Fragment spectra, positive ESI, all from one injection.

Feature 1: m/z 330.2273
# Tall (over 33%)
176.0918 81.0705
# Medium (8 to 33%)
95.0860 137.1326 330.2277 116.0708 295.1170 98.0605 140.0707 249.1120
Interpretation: C17H32NO5+; most likely C17H31NO5 as [M+H]+. No structure assigned. RT 4.1 min.
Peak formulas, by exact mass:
- 330.2277 = C17H32NO5+ (precursor)
- 176.0918 = C7H14NO4+
- 140.0707 = C7H10NO2+
- 137.1326 = C10H17+
- 116.0708 = C5H10NO2+
- 98.0605 = C5H8NO+
- 95.0860 = C7H11+
- 81.0705 = C6H9+
Candidates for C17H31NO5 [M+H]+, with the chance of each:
- 0.10 CC(C)=CCCC(C)=CCNC1CC(O)(CO)C(O)C(O)C1O
- 0.90 not listed

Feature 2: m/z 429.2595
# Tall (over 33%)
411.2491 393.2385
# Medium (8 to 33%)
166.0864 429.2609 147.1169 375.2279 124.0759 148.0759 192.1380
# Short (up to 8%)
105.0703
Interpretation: C21H37N2O7+; most likely C21H36N2O7 as [M+H]+. No structure assigned. RT 4.1 min.
Peak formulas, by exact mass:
- 429.2609 = C21H37N2O7+ (precursor)
- 411.2491 = C21H35N2O6+ loss of H2O
- 393.2385 = C21H33N2O5+ loss of 2 H2O
- 375.2279 = C21H31N2O4+ loss of 3 H2O
- 192.1380 = C12H18NO+
- 166.0864 = C9H12NO2+
- 148.0759 = C9H10NO+
- 147.1169 = C11H15+
- 124.0759 = C7H10NO+
- 105.0703 = C8H9+

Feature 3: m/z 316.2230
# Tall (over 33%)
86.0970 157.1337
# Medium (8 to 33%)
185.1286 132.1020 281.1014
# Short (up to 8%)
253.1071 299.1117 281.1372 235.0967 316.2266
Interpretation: C15H30N3O4+; most likely C15H29N3O4 as [M+H]+. No structure assigned. RT 4.3 min.
Peak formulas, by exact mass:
- 316.2266 = C15H30N3O4+ (precursor)
- 185.1286 = C9H17N2O2+
- 157.1337 = C8H17N2O+
- 132.1020 = C6H14NO2+
- 86.0970 = C5H12N+
Candidates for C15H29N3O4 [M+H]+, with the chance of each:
- 0.13 Leu-Ala-Leu, CC(C)CC(N)C(=O)NC(C)C(=O)NC(CC(C)C)C(=O)O
- 0.87 not listed

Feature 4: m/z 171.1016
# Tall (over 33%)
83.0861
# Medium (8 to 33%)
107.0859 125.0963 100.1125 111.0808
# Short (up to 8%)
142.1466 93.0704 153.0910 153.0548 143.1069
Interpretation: The ion is C9H15O3+. Class: Lactones. RT 4.3 min.
Peak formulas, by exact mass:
- 153.0910 = C9H13O2+ loss of H2O
- 125.0963 = C8H13O+ loss of CH2O2
- 111.0808 = C7H11O+ loss of C2H4O2
- 107.0859 = C8H11+ loss of CH2O2 + H2O
- 93.0704 = C7H9+ loss of C2H6O3
- 83.0861 = C6H11+ loss of C3H4O3

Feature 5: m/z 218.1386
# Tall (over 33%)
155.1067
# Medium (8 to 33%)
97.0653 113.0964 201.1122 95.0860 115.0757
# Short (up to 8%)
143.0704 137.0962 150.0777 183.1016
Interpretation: The ion is C10H20NO4+. RT 4.4 min.
Peak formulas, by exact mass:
- 201.1122 = C10H17O4+ loss of NH3
- 155.1067 = C9H15O2+ loss of CH5NO2
- 143.0704 = C7H11O3+ loss of C3H9NO
- 115.0757 = C6H11O2+
- 113.0964 = C7H13O+
- 97.0653 = C6H9O+
- 95.0860 = C7H11+

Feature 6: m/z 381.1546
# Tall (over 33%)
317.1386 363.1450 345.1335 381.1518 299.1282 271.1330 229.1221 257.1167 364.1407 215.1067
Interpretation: No confident match or formula. RT 4.8 min.

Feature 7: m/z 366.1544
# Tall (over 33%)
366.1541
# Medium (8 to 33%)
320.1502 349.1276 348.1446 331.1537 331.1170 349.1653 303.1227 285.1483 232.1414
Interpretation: The ion is C18H24NO7+. RT 4.9 min.
Peak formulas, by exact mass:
- 366.1541 = C18H24NO7+ (precursor)
- 348.1446 = C18H22NO6+ loss of H2O
- 320.1502 = C17H22NO5+ loss of CH2O2
- 303.1227 = C17H19O5+ loss of CH5NO2

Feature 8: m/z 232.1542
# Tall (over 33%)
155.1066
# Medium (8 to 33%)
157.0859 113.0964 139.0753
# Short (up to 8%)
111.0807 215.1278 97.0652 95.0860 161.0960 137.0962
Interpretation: The ion is C11H22NO4+. RT 4.9 min.
Peak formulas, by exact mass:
- 215.1278 = C11H19O4+ loss of NH3
- 155.1066 = C9H15O2+ loss of C2H7NO2
- 139.0753 = C8H11O2+ loss of C3H11NO2
- 113.0964 = C7H13O+
- 111.0807 = C7H11O+
- 97.0652 = C6H9O+
- 95.0860 = C7H11+

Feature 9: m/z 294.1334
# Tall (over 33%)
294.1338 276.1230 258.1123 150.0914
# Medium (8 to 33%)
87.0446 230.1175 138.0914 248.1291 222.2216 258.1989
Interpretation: C15H20NO5+; most likely C15H19NO5 as [M+H]+. No structure assigned. RT 5.0 min.
Peak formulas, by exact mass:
- 294.1338 = C15H20NO5+ (precursor)
- 276.1230 = C15H18NO4+ loss of H2O
- 258.1123 = C15H16NO3+ loss of 2 H2O
- 248.1291 = C14H18NO3+ loss of CH2O2
- 230.1175 = C14H16NO2+ loss of CH2O2 + H2O
- 150.0914 = C9H12NO+
- 138.0914 = C8H12NO+
- 87.0446 = C4H7O2+

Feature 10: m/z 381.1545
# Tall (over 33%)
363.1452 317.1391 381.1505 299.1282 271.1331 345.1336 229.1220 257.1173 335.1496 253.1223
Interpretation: Not annotated. RT 5.0 min.

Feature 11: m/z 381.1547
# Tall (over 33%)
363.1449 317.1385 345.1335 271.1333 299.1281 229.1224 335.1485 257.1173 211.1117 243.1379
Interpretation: Not annotated. RT 5.1 min.

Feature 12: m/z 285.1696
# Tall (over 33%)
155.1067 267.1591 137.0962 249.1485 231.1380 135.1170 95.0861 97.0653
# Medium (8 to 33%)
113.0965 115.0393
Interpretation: C15H25O5+; most likely C15H24O5 as [M+H]+. No structure assigned. RT 5.1 min.
Peak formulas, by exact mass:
- 267.1591 = C15H23O4+ loss of H2O
- 249.1485 = C15H21O3+ loss of 2 H2O
- 231.1380 = C15H19O2+ loss of 3 H2O
- 155.1067 = C9H15O2+
- 137.0962 = C9H13O+
- 135.1170 = C10H15+
- 115.0393 = C5H7O3+
- 113.0965 = C7H13O+
- 97.0653 = C6H9O+
- 95.0861 = C7H11+

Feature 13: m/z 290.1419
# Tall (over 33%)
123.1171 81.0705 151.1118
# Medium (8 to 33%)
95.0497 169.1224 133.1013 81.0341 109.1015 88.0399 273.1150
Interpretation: C13H24NO4S+; most likely C13H23NO4S as [M+H]+. No structure assigned. Class: Carboxylic acids and derivatives. RT 5.4 min.
Peak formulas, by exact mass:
- 169.1224 = C10H17O2+
- 151.1118 = C10H15O+
- 123.1171 = C9H15+
- 109.1015 = C8H13+
- 95.0497 = C6H7O+
- 88.0399 = C3H6NO2+
- 81.0705 = C6H9+
- 81.0341 = C5H5O+

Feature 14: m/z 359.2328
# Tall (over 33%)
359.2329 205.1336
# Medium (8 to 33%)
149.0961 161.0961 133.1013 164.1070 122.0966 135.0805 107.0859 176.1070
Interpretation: The ion is C21H31N2O3+. RT 5.5 min.
Peak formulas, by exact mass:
- 359.2329 = C21H31N2O3+ (precursor)
- 205.1336 = C12H17N2O+
- 176.1070 = C11H14NO+
- 164.1070 = C10H14NO+
- 161.0961 = C11H13O+
- 149.0961 = C10H13O+
- 135.0805 = C9H11O+
- 122.0966 = C8H12N+
- 107.0859 = C8H11+

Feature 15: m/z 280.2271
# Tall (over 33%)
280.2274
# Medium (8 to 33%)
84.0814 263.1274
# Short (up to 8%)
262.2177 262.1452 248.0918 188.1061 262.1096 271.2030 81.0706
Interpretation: The ion is C17H30NO2+. RT 5.6 min.
Peak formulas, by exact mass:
- 280.2274 = C17H30NO2+ (precursor)
- 262.2177 = C17H28NO+ loss of H2O
- 84.0814 = C5H10N+
- 81.0706 = C6H9+
Candidates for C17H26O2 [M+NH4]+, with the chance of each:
- 0.09 caryophyllenyl acetate, C=C1CCC(OC(C)=O)C(C)=CCC2C1CC2(C)C
- 0.08 C=C1C(OC(C)=O)CC=C(C)CCC2C1CC2(C)C
- 0.05 beta-Santalol acetate, C=C1C2CCC(C2)C1(C)CCC=C(C)COC(C)=O
- 0.78 not listed

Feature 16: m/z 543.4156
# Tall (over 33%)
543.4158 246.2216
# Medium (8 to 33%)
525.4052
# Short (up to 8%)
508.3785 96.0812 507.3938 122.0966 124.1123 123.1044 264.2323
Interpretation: The ion is C33H55N2O4+. RT 5.8 min.
Peak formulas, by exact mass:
- 543.4158 = C33H55N2O4+ (precursor)
- 525.4052 = C33H53N2O3+ loss of H2O
- 508.3785 = C33H50NO3+ loss of H2O + NH3
- 246.2216 = C17H28N+
- 96.0812 = C6H10N+

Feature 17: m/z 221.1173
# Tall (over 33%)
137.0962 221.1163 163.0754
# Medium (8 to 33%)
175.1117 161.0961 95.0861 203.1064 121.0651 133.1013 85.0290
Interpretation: Not annotated. RT 6.1 min.

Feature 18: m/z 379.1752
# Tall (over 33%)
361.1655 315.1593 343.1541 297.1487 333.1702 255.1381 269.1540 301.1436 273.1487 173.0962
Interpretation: Unassigned. RT 6.1 min.

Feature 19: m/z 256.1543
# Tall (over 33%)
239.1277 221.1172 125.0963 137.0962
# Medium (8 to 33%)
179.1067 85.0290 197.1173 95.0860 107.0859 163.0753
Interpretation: The ion is C13H22NO4+. RT 6.1 min.
Peak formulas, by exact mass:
- 239.1277 = C13H19O4+ loss of NH3
- 221.1172 = C13H17O3+ loss of H2O + NH3
- 197.1173 = C11H17O3+ loss of C2H5NO
- 179.1067 = C11H15O2+ loss of C2H7NO2
- 163.0753 = C10H11O2+ loss of C3H11NO2
- 137.0962 = C9H13O+
- 125.0963 = C8H13O+
- 107.0859 = C8H11+
- 95.0860 = C7H11+
- 85.0290 = C4H5O2+

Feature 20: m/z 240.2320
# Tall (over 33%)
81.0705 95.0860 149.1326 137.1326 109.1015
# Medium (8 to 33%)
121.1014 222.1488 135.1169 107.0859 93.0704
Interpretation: C15H30NO+; most likely C15H26O as [M+NH4]+. No structure assigned. RT 6.2 min.
Peak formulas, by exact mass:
- 137.1326 = C10H17+
- 109.1015 = C8H13+
- 107.0859 = C8H11+
- 95.0860 = C7H11+
- 93.0704 = C7H9+
- 81.0705 = C6H9+

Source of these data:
Source given for the study: environmental samples
Instrument: Q Exactive
Preparation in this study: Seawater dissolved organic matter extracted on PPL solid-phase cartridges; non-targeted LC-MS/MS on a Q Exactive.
Extract: PPL solid-phase extraction
Setting: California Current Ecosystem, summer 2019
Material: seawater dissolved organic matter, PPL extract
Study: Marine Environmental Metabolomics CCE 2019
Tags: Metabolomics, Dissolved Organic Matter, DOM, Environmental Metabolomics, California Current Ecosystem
